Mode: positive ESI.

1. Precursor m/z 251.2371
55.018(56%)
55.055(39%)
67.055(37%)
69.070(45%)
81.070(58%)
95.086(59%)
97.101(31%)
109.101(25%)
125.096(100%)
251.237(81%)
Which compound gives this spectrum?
Ion formula C17H31O+; adduct and structure open. Eluted at 409 s.
Peaks:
  251.237 C17H31O+ (precursor)
  125.096 C8H13O+
  109.101 C8H13+
  97.101 C7H13+
  95.086 C7H11+
  81.070 C6H9+
  69.070 C5H9+
  67.055 C5H7+
  55.055 C4H7+
  55.018 C3H3O+

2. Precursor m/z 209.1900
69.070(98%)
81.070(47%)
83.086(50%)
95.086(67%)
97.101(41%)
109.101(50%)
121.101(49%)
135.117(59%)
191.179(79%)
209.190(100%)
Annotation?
Ion formula C14H25O+; adduct and structure open. Likely class: Fatty Acyls. Eluted at 420 s.
Peaks:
  209.190 C14H25O+ (precursor)
  191.179 C14H23+
  135.117 C10H15+
  109.101 C8H13+
  97.101 C7H13+
  95.086 C7H11+
  83.086 C6H11+
  81.070 C6H9+
  69.070 C5H9+

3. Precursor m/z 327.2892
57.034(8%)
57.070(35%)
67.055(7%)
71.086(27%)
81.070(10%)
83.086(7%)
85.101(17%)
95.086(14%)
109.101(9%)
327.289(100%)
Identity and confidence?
Ion formula C20H39O3+; adduct and structure open. Likely class: Glycerolipids. Eluted at 403 s.
Peaks:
  327.289 C20H39O3+ (precursor)
  109.101 C8H13+
  95.086 C7H11+
  85.101 C6H13+
  83.086 C6H11+
  81.070 C6H9+
  71.086 C5H11+
  67.055 C5H7+
  57.070 C4H9+
  57.034 C3H5O+

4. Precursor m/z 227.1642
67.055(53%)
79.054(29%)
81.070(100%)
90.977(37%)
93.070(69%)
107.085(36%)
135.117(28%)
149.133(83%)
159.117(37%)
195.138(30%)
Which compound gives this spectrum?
Likely formula C13H22O3 ([M+H]+, ion C13H23O3+). Eluted at 401 s.
Peaks:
  195.138 C12H19O2+
  159.117 C12H15+
  149.133 C11H17+
  135.117 C10H15+
  107.085 C8H11+
  93.070 C7H9+
  81.070 C6H9+
  79.054 C6H7+
  67.055 C5H7+

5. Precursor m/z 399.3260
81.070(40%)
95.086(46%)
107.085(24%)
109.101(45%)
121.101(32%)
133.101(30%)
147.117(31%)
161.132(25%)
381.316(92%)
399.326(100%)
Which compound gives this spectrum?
Ion formula C27H43O2+; adduct and structure open. Likely class: Steroids and steroid derivatives. Eluted at 402 s.
Peaks:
  399.326 C27H43O2+ (precursor)
  381.316 C27H41O+
  161.132 C12H17+
  147.117 C11H15+
  133.101 C10H13+
  109.101 C8H13+
  107.085 C8H11+
  95.086 C7H11+
  81.070 C6H9+

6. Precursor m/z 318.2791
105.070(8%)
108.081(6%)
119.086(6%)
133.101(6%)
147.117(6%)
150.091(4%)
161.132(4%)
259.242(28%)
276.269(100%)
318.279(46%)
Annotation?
Ion formula C21H36NO+; adduct and structure open. Eluted at 407 s.
Peaks:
  318.279 C21H36NO+ (precursor)
  276.269 C19H34N+
  259.242 C19H31+
  147.117 C11H15+
  133.101 C10H13+
  119.086 C9H11+
  108.081 C7H10N+
  105.070 C8H9+

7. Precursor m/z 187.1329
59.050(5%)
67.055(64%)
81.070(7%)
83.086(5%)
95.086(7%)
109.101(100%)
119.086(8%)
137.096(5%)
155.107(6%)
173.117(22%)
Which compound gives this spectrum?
Ion formula C10H19O3+; adduct and structure open. Eluted at 402 s.
Peaks:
  173.117 C9H17O3+
  155.107 C9H15O2+
  137.096 C9H13O+
  119.086 C9H11+
  109.101 C8H13+
  95.086 C7H11+
  83.086 C6H11+
  81.070 C6H9+
  67.055 C5H7+
  59.050 C3H7O+

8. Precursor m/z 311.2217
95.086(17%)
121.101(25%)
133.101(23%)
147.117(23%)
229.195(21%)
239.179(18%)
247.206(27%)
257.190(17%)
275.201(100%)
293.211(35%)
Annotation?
Ion formula C18H31O4+; adduct and structure open. Likely class: Fatty Acyls. Eluted at 404 s.
Peaks:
  293.211 C18H29O3+
  275.201 C18H27O2+
  257.190 C18H25O+
  247.206 C17H27O+
  239.179 C18H23+
  229.195 C17H25+
  147.117 C11H15+
  133.101 C10H13+
  95.086 C7H11+

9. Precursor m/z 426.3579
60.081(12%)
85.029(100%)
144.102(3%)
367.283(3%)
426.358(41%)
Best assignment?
Ion formula C25H48NO4+; adduct and structure open. Likely class: Fatty Acyls. Eluted at 422 s.
Peaks:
  426.358 C25H48NO4+ (precursor)
  85.029 C4H5O2+
  60.081 C3H10N+

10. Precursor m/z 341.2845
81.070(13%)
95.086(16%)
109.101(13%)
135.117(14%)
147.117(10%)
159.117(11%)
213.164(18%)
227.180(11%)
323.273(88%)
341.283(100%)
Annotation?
Ion formula C24H37O+; adduct and structure open. Likely class: Steroids and steroid derivatives. Eluted at 406 s.
Candidates, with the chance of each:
  CC(CCC=O)C1CCC2C3CCC4CC(O)CCC4(C)C3=CCC12C as [M+H-H2O]+ (0.04)
  CC(=O)CCCC1CCC2C3CC=C4CC(O)CCC4(C)C3CCC12C as [M+H-H2O]+ (0.03)
  Lithocholic acid, CC(CCC(=O)O)C1CCC2C3CCC4CC(O)CCC4(C)C3CCC12C as [M+H-2H2O]+ (0.03)
  other (0.90)
Peaks:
  341.283 C24H37O+ (precursor)
  323.273 C24H35+
  227.180 C17H23+
  213.164 C16H21+
  159.117 C12H15+
  147.117 C11H15+
  135.117 C10H15+
  109.101 C8H13+
  95.086 C7H11+
  81.070 C6H9+

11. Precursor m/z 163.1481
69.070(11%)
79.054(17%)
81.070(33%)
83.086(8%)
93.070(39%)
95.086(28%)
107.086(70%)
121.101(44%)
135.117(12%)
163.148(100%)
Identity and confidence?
Ion formula C12H19+; adduct and structure open. Possibly formed in the source. Eluted at 420 s.
Peaks:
  163.148 C12H19+ (precursor)
  135.117 C10H15+
  107.086 C8H11+
  95.086 C7H11+
  93.070 C7H9+
  83.086 C6H11+
  81.070 C6H9+
  79.054 C6H7+
  69.070 C5H9+

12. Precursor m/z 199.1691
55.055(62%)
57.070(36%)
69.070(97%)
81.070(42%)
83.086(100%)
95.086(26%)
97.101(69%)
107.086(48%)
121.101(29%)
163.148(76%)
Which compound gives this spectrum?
Ion formula C12H23O2+; adduct and structure open. Eluted at 421 s.
Candidates, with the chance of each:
  5-Dodecanolide, CCCCCCCC1CCCC(=O)O1 as [M+H]+ (0.30)
  3-hydroxylauric acid, CCCCCCCCCC(O)CC(=O)O as [M+H-H2O]+ (0.03)
  other (0.67)
Peaks:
  163.148 C12H19+
  107.086 C8H11+
  97.101 C7H13+
  95.086 C7H11+
  83.086 C6H11+
  81.070 C6H9+
  69.070 C5H9+
  57.070 C4H9+
  55.055 C4H7+

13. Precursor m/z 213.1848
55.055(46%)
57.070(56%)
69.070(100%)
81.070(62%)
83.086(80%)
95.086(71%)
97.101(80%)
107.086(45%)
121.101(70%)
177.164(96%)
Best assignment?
Ion formula C13H25O2+; adduct and structure open. Eluted at 422 s.
Candidates, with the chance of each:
  13-Hydroxytridecanoic acid, O=C(O)CCCCCCCCCCCCO as [M+H-H2O]+ (0.04)
  delta-Tridecalactone, CCCCCCCCC1CCCC(=O)O1 as [M+H]+ (0.04)
  8-hydroxytridecanoic acid, CCCCCC(O)CCCCCCC(=O)O as [M+H-H2O]+ (0.03)
  other (0.89)
Peaks:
  177.164 C13H21+
  107.086 C8H11+
  97.101 C7H13+
  95.086 C7H11+
  83.086 C6H11+
  81.070 C6H9+
  69.070 C5H9+
  57.070 C4H9+
  55.055 C4H7+

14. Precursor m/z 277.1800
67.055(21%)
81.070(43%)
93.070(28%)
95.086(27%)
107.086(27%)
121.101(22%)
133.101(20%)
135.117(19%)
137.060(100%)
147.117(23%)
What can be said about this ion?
Ion formula C17H25O3+; adduct and structure open. Eluted at 413 s.
Candidates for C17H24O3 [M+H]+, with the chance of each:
  shogaol, CCCCCC=CC(=O)CCc1ccc(O)c(OC)c1 (0.15)
  other (0.85)
Peaks:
  147.117 C11H15+
  137.060 C8H9O2+
  135.117 C10H15+
  133.101 C10H13+
  107.086 C8H11+
  95.086 C7H11+
  93.070 C7H9+
  81.070 C6H9+
  67.055 C5H7+

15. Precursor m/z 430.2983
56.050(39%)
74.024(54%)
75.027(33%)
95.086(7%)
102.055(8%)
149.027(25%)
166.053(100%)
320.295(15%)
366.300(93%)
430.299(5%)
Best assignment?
Likely formula C23H43NO4S ([M+H]+, ion C23H44NO4S+). Likely class: Carboxylic acids and derivatives. Eluted at 417 s.
Peaks:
  430.299 C23H44NO4S+ (precursor)
  366.300 C22H40NO3+
  320.295 C21H38NO+
  166.053 C5H12NO3S+
  149.027 C5H9O3S+
  102.055 C4H8NO2+
  95.086 C7H11+
  75.027 C3H7S+
  74.024 C2H4NO2+
  56.050 C3H6N+

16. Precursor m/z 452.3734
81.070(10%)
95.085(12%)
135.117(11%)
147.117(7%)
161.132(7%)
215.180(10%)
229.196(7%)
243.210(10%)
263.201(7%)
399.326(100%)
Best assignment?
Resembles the [M+NH4]+ spectrum of ChenoDeoxyCholic acid (CC(CCC(=O)O)C1CCC2C3C(O)CC4CC(O)CCC4(C)C3CCC12C, m/z 410.3265); the precursor differs by +C3H6. (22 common, 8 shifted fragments) Ion C27H50NO4+, neutral C27H46O4. The scaffold is a hypothesis. Eluted at 410 s.
Peaks:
  399.326 C27H43O2+
  263.201 C17H27O2+
  243.210 C18H27+
  229.196 C17H25+
  215.180 C16H23+
  161.132 C12H17+
  147.117 C11H15+
  135.117 C10H15+
  95.085 C7H11+
  81.070 C6H9+

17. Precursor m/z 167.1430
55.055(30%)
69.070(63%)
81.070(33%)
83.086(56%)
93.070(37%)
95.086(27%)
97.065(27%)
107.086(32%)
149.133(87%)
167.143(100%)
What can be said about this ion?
Level 3: related to the [M+H-2H2O]+ ion of 12-Hydroxy lauric acid, O=C(O)CCCCCCCCCCCO, with -CH2 (-14.0157 Da). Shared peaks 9, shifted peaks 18. That gives C11H19O+. Eluted at 419 s.
Peaks:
  167.143 C11H19O+ (precursor)
  149.133 C11H17+
  107.086 C8H11+
  97.065 C6H9O+
  95.086 C7H11+
  93.070 C7H9+
  83.086 C6H11+
  81.070 C6H9+
  69.070 C5H9+
  55.055 C4H7+

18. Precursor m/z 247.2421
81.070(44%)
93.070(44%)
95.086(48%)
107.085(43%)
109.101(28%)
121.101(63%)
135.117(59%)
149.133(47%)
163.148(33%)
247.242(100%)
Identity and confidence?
Ion formula C18H31+; adduct and structure open. Eluted at 418 s.
Peaks:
  247.242 C18H31+ (precursor)
  163.148 C12H19+
  149.133 C11H17+
  135.117 C10H15+
  109.101 C8H13+
  107.085 C8H11+
  95.086 C7H11+
  93.070 C7H9+
  81.070 C6H9+

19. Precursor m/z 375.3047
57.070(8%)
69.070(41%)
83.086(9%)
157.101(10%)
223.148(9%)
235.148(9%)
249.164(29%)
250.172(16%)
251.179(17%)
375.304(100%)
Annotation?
Ion formula C28H39+; adduct and structure open. Eluted at 414 s.
Peaks:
  375.304 C28H39+ (precursor)
  251.179 C19H23+
  250.172 C19H22+•
  249.164 C19H21+
  235.148 C18H19+
  223.148 C17H19+
  157.101 C12H13+
  83.086 C6H11+
  69.070 C5H9+
  57.070 C4H9+

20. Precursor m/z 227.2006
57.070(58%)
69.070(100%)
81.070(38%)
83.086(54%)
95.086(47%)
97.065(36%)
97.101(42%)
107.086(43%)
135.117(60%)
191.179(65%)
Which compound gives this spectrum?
Ion formula C14H27O2+; adduct and structure open. Eluted at 423 s.
Peaks:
  191.179 C14H23+
  107.086 C8H11+
  97.101 C7H13+
  97.065 C6H9O+
  95.086 C7H11+
  83.086 C6H11+
  81.070 C6H9+
  69.070 C5H9+
  57.070 C4H9+

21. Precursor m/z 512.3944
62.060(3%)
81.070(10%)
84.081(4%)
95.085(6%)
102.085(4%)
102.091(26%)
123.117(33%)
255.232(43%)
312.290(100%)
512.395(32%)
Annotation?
Best ion formula, uncertain: C29H54NO6+. Eluted at 403 s.
Peaks:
  512.395 C29H54NO6+ (precursor)
  312.290 C19H38NO2+
  255.232 C16H31O2+
  123.117 C9H15+
  102.091 C5H12NO+
  95.085 C7H11+
  84.081 C5H10N+
  81.070 C6H9+

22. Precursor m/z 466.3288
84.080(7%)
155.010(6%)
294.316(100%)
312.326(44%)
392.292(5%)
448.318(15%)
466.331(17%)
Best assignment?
Likely formula C23H48NO6P ([M+H]+, ion C23H49NO6P+). Likely class: Glycerophospholipids. Eluted at 423 s.
Peaks:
  466.331 C23H49NO6P+ (precursor)
  448.318 C23H47NO5P+
  392.292 C20H43NO4P+
  312.326 C20H42NO+
  294.316 C20H40N+
  155.010 C3H8O5P+
  84.080 C5H10N+

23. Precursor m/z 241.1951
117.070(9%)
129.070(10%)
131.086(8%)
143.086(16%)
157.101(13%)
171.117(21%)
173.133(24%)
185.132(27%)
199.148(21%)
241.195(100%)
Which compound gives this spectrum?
Ion formula C18H25+; adduct and structure open. Eluted at 396 s.
Peaks:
  241.195 C18H25+ (precursor)
  199.148 C15H19+
  185.132 C14H17+
  173.133 C13H17+
  171.117 C13H15+
  157.101 C12H13+
  143.086 C11H11+
  131.086 C10H11+
  129.070 C10H9+
  117.070 C9H9+

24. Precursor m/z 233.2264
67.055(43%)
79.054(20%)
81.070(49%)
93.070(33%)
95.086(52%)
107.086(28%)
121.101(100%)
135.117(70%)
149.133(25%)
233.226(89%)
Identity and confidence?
Ion formula C17H29+; adduct and structure open. Eluted at 415 s.
Peaks:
  233.226 C17H29+ (precursor)
  149.133 C11H17+
  135.117 C10H15+
  107.086 C8H11+
  95.086 C7H11+
  93.070 C7H9+
  81.070 C6H9+
  79.054 C6H7+
  67.055 C5H7+

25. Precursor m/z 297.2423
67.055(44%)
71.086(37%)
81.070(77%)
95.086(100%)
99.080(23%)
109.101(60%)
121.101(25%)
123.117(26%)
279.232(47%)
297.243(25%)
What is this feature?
Ion formula C18H33O3+; adduct and structure open. Eluted at 408 s.
Peaks:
  297.243 C18H33O3+ (precursor)
  279.232 C18H31O2+
  123.117 C9H15+
  109.101 C8H13+
  99.080 C6H11O+
  95.086 C7H11+
  81.070 C6H9+
  71.086 C5H11+
  67.055 C5H7+

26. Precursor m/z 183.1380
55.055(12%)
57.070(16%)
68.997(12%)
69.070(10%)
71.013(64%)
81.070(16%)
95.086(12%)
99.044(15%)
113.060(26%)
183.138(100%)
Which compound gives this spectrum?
Ion formula C11H19O2+; adduct and structure open. Eluted at 413 s.
Peaks:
  183.138 C11H19O2+ (precursor)
  113.060 C6H9O2+
  99.044 C5H7O2+
  95.086 C7H11+
  81.070 C6H9+
  71.013 C3H3O2+
  69.070 C5H9+
  68.997 C3HO2+
  57.070 C4H9+
  55.055 C4H7+

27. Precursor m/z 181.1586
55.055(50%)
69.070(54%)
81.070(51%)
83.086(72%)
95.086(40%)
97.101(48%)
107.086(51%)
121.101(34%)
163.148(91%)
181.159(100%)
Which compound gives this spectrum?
Ion formula C12H21O+; adduct and structure open. Eluted at 420 s.
Peaks:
  181.159 C12H21O+ (precursor)
  163.148 C12H19+
  107.086 C8H11+
  97.101 C7H13+
  95.086 C7H11+
  83.086 C6H11+
  81.070 C6H9+
  69.070 C5H9+
  55.055 C4H7+

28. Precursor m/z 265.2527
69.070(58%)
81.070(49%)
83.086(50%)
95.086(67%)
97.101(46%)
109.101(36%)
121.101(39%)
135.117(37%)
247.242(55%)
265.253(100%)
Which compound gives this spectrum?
Lipid FA 18:1 (C18H34O2, [M+H-H2O]+), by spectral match. Belongs to fatty acid. Eluted at 416 s.
Peaks:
  265.253 C18H33O+ (precursor)
  247.242 C18H31+
  135.117 C10H15+
  109.101 C8H13+
  97.101 C7H13+
  95.086 C7H11+
  83.086 C6H11+
  81.070 C6H9+
  69.070 C5H9+

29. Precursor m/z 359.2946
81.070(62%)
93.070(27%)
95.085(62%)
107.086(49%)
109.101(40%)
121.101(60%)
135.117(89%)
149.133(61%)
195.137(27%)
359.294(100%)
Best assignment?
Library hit: Lithocholic acid; C24H40O3; [M+H-H2O]+; CC(CCC(=O)O)C1CCC2C3CCC4CC(O)CCC4(C)C3CCC12C. (Lipids and lipid-like molecules > Steroids and steroid derivatives). Eluted at 402 s.
Peaks:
  359.294 C24H39O2+ (precursor)
  195.137 C12H19O2+
  149.133 C11H17+
  135.117 C10H15+
  109.101 C8H13+
  107.086 C8H11+
  95.085 C7H11+
  93.070 C7H9+
  81.070 C6H9+

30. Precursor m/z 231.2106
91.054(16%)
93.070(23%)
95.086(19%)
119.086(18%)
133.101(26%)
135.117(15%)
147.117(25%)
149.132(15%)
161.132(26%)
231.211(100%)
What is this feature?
Ion formula C17H27+; adduct and structure open. Eluted at 397 s.
Peaks:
  231.211 C17H27+ (precursor)
  161.132 C12H17+
  149.132 C11H17+
  147.117 C11H15+
  135.117 C10H15+
  133.101 C10H13+
  119.086 C9H11+
  95.086 C7H11+
  93.070 C7H9+
  91.054 C7H7+

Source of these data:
Source given for the study: environmental samples
Acquired on: Q Exactive
Preparation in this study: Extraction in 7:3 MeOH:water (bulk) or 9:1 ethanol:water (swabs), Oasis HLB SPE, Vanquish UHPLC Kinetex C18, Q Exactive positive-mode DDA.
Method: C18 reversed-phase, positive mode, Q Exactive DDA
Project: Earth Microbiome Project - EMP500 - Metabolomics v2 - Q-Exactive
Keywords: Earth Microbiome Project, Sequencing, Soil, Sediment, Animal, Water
